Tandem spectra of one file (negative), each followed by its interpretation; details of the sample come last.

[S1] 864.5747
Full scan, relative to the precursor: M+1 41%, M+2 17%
(168.043 3) (279.193 4) (279.233 100) [C18H31O2-] (280.237 5) (281.251 2) (303.233 43) [C20H31O2-] (303.275 3) (304.236 2) (305.248 3) (504.315 3) (528.312 4) (790.535 17) (791.534 3)
Annotation: Fragments are those of a phosphatidylcholine. Mass fits PC 18:2_20:4, C46H80NO8P, as [M+CH3COO]-. tR 9.2 min. Energy setting: 30.

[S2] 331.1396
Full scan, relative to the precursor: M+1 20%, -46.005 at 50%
(59.014 100) [C2H3O2-] (87.009 15) [C3H3O3-] (101.024 9) [C4H5O3-] (271.121 18)
Annotation: Ion formula C15H23O8-; adduct and structure open. tR 9.2 min. Energy setting: 30.

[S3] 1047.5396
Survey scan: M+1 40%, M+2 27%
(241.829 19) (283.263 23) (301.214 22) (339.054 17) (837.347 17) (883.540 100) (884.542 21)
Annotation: Unknown. tR 9.3 min. Energy setting: 30.

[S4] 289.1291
(59.014 100) [C2H3O2-] (60.018 8) (97.066 9) [C6H9O-] (228.974 18) (257.314 8) (289.130 20) [C13H21O7- precursor]
Annotation: Ion formula C13H21O7-; adduct and structure open. tR 9.2 min. Energy setting: 30.

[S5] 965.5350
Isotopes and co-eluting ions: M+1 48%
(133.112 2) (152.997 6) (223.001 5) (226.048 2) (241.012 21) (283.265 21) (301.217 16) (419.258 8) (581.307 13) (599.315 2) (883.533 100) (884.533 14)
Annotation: No annotation. tR 9.2 min. Energy setting: 30.

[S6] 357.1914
(59.014 100) [C2H3O2-] (87.009 24) [C3H3O3-] (143.072 47) [C7H11O3-] (199.852 24) (333.379 25)
Annotation: Ion formula C18H29O7-; adduct and structure open. tR 9.3 min. Energy setting: 30.

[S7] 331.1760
(59.014 100) [C2H3O2-] (83.915 9) (87.009 11) [C3H3O3-] (109.907 9) (180.202 8) (271.120 12) (271.924 8)
Annotation: Ion formula C16H27O7-; adduct and structure open. tR 9.2 min. Energy setting: 30.

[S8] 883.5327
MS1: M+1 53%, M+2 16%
(152.996 11) [C3H6O5P-] (223.001 7) [C6H8O7P-] (241.012 35) [C6H10O8P-] (257.227 6) [C19H29-] (259.022 4) [C6H12O9P-] (283.264 39) [C18H35O2-] (284.268 3) (297.038 5) [C9H14O9P-] (301.217 28) [C20H29O2-] (302.220 2) (419.257 15) [C21H40O6P-] (581.310 15) [C27H50O11P-] (599.317 3) (883.533 100) [C47H80O13P- precursor]
Annotation: Head-group and chain ions give phosphatidylinositol: PI 18:0_20:5, C47H81O13P, [M-H]-. May be an in-source fragment of S3. tR 9.3 min. Energy setting: 30.

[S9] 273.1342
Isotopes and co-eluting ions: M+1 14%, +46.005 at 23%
(57.035 27) [C3H5O-] (59.014 87) [C2H3O2-] (87.009 36) [C3H3O3-] (109.088 20) (115.976 21) (213.077 100) [C10H13O5- (loss of C3H8O)] (273.136 98) [C13H21O6- precursor]
Annotation: Ion formula C13H21O6-; adduct and structure open. tR 9.2 min. Energy setting: 30.

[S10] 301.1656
(57.035 20) [C3H5O-] (59.014 100) [C2H3O2-] (70.977 18) (87.009 26) [C3H3O3-] (111.034 15) (204.950 15) (301.166 35) [C15H25O6- precursor]
Annotation: Ion formula C15H25O6-; adduct and structure open. tR 9.2 min. Energy setting: 30.

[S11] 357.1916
(59.014 100) [C2H3O2-] (143.072 30) [C7H11O3-] (210.088 23) (232.176 25) (265.847 27)
Annotation: Ion formula C18H29O7-; adduct and structure open. tR 9.2 min. Energy setting: 30.

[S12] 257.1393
(57.035 41) [C3H5O-] (59.014 44) [C2H3O2-] (87.009 68) [C3H3O3-] (137.060 45) [C8H9O2-] (153.093 69) [C9H13O2-] (155.072 42) [C8H11O3-] (195.176 39) (197.080 37) (257.141 100) [C13H21O5- precursor]
Annotation: Ion formula C13H21O5-; adduct and structure open. tR 9.2 min. Energy setting: 30.

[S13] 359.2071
(59.014 100) [C2H3O2-] (105.917 13) (179.924 13) (214.044 13)
Annotation: Ion formula C18H31O7-; adduct and structure open. tR 9.3 min. Energy setting: 30.

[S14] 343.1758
(57.034 29) [C3H5O-] (59.014 100) [C2H3O2-] (87.009 42) [C3H3O3-] (263.015 35)
Annotation: Ion formula C17H27O7-; adduct and structure open. tR 9.3 min. Energy setting: 30.

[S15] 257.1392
(87.009 59) [C3H3O3-] (153.092 51) [C9H13O2-] (257.140 100) [C13H21O5- precursor]
Annotation: Ion formula C13H21O5-; adduct and structure open. tR 9.3 min. Energy setting: 30.

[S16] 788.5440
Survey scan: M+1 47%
(118.986 2) (168.043 4) [C4H11NO4P-] (224.070 2) (239.202 42) [C15H27O2-] (267.195 3) (267.204 1) (267.233 100) [C17H31O2-] (267.270 3) (268.238 5) (402.389 2) (446.270 2) (464.282 5) (714.508 26) [C39H73NO8P- (loss of C3H6O2)] (715.513 5)
Annotation: Level 3: PC 15:1_17:1 | C40H76NO8P | [M+CH3COO]-. tR 9.3 min. Energy setting: 30.

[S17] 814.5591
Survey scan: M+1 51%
(251.201 78) [C16H27O2-] (253.217 83) [C16H29O2-] (255.232 16) (279.233 100) [C18H31O2-] (281.249 43) [C18H33O2-] (291.234 41) [C19H31O2-] (740.525 75) [C41H75NO8P- (loss of C3H6O2)]
Annotation: [M+CH3COO]- of PC 34:3, C42H78NO8P (rule-based lipid annotation). tR 9.3 min. Energy setting: 30.

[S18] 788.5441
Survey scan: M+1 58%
(104.058 23) (239.202 70) [C15H27O2-] (251.203 69) [C16H27O2-] (255.234 36) (267.234 100) (281.250 35) (714.511 56)
Annotation: Lipid: PC 32:2 (C40H76NO8P, [M+CH3COO]-). Sum composition; the individual chains are not resolved. tR 9.2 min. Energy setting: 30.

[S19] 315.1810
(53.999 16) (59.014 100) [C2H3O2-] (87.009 28) [C3H3O3-] (127.038 18) (295.235 15) (315.184 33) [C16H27O6- precursor]
Annotation: Ion formula C16H27O6-; adduct and structure open. tR 9.2 min. Energy setting: 30.

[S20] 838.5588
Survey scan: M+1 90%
(202.967 5) (224.066 6) (228.102 6) [C14H14NO2-] (245.228 6) [C18H29-] (255.233 100) [C16H31O2-] (256.237 7) (267.234 20) (289.217 52) [C19H29O2-] (290.219 6) (299.104 5) (301.217 21) [C20H29O2-] (446.284 6) (764.521 22) [C43H75NO8P- (loss of C3H6O2)]
Annotation: Level 3: PC 36:5 | C44H78NO8P | [M+CH3COO]-. tR 9.3 min. Energy setting: 30.

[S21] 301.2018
(57.035 20) [C3H5O-] (59.014 100) [C2H3O2-] (87.009 31) [C3H3O3-] (301.205 46) [C16H29O5- precursor]
Annotation: Ion formula C16H29O5-; adduct and structure open. tR 9.2 min. Energy setting: 30.

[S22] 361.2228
(57.034 25) [C3H5O-] (59.014 100) [C2H3O2-] (87.008 26) [C3H3O3-] (97.065 38) [C6H9O-]
Annotation: Ion formula C18H33O7-; adduct and structure open. tR 9.3 min. Energy setting: 30.

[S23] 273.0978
(57.035 30) [C3H5O-] (59.014 96) [C2H3O2-] (87.009 51) [C3H3O3-] (118.854 23) (125.097 22) [C8H13O-] (213.077 85) [C10H13O5- (loss of C2H4O2)] (273.099 100) [C12H17O7- precursor]
Annotation: Ion formula C12H17O7-; adduct and structure open. tR 9.3 min. Energy setting: 30.

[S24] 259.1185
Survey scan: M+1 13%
(57.035 21) [C3H5O-] (59.014 50) [C2H3O2-] (73.030 18) [C3H5O2-] (87.009 81) [C3H3O3-] (99.045 18) [C5H7O2-] (111.081 15) [C7H11O-] (143.071 18) [C7H11O3-] (259.119 100) [C12H19O6- precursor]
Annotation: Ion formula C12H19O6-; adduct and structure open. tR 9.2 min. Energy setting: 30.

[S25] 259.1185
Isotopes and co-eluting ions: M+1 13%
(57.035 21) [C3H5O-] (59.014 60) [C2H3O2-] (87.009 100) [C3H3O3-] (95.050 18) [C6H7O-] (99.046 19) [C5H7O2-] (143.072 17) [C7H11O3-] (253.828 14) (259.119 99) [C12H19O6- precursor]
Annotation: Ion formula C12H19O6-; adduct and structure open. tR 9.3 min. Energy setting: 30.

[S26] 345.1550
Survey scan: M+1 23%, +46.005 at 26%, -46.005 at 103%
(57.035 22) [C3H5O-] (59.014 100) [C2H3O2-] (87.009 35) [C3H3O3-] (345.158 45) [C16H25O8- precursor]
Annotation: Ion formula C16H25O8-; adduct and structure open. tR 9.2 min. Energy setting: 30.

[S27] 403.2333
(57.035 28) [C3H5O-] (59.014 100) [C2H3O2-] (79.948 23) (87.009 29) [C3H3O3-] (94.050 21) (113.062 43) [C6H9O2-] (193.015 24) [C9H5O5-] (249.907 22)
Annotation: Ion formula C20H35O8-; adduct and structure open. tR 9.3 min. Energy setting: 30.

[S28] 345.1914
(57.035 20) [C3H5O-] (59.014 100) [C2H3O2-] (64.893 18) (87.009 22) [C3H3O3-] (113.061 24) [C6H9O2-] (158.112 16)
Annotation: Ion formula C17H29O7-; adduct and structure open. tR 9.3 min. Energy setting: 30.

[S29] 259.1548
(59.014 67) [C2H3O2-] (87.009 100) [C3H3O3-] (93.060 15) (99.045 21) [C5H7O2-] (127.040 17) [C6H7O3-] (141.037 18) (143.072 19) [C7H11O3-] (172.112 16) (259.155 65) [C13H23O5- precursor]
Annotation: Ion formula C13H23O5-; adduct and structure open. tR 9.2 min. Energy setting: 30.

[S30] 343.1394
(59.014 100) [C2H3O2-] (78.966 21) (139.077 24) [C8H11O2-] (164.935 18) (213.151 22)
Annotation: Ion formula C16H23O8-; adduct and structure open. tR 9.2 min. Energy setting: 30.

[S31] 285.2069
(59.014 94) [C2H3O2-] (87.009 25) [C3H3O3-] (121.030 30) [C7H5O2-] (285.208 100) [C16H29O4- precursor]
Annotation: Ion formula C16H29O4-; adduct and structure open. tR 9.2 min. Energy setting: 30.

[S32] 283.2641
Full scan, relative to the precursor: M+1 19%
(57.035 1) [C3H5O-] (59.014 1) [C2H3O2-] (83.050 1) [C5H7O-] (99.045 1) [C5H7O2-] (201.026 1) (283.264 100) [C18H35O2- precursor]
Annotation: Ion formula C18H35O2-; adduct and structure open. Likely class: Fatty Acyls. Possibly formed in the source. tR 9.2 min. Energy setting: 30.

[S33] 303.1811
(59.014 100) [C2H3O2-] (87.009 72) [C3H3O3-] (113.061 29) [C6H9O2-] (149.931 25) (163.869 31) (192.863 28)
Annotation: Ion formula C15H27O6-; adduct and structure open. tR 9.2 min. Energy setting: 30.

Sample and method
Organism: Caenorhabditis elegans
Mass spectrometer: Thermo Orbitrap ID-X Tribrid
Preparation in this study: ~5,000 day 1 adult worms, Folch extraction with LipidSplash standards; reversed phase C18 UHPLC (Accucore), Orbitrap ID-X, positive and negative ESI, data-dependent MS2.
This injection: material: whole worms (day 1 adults); method: negative mode lipidomics, C18; medium: NGM plates with OP50, 51 mM NaCl; time: day 1 adult; genotype: osm-8(dr170) mutant
Title: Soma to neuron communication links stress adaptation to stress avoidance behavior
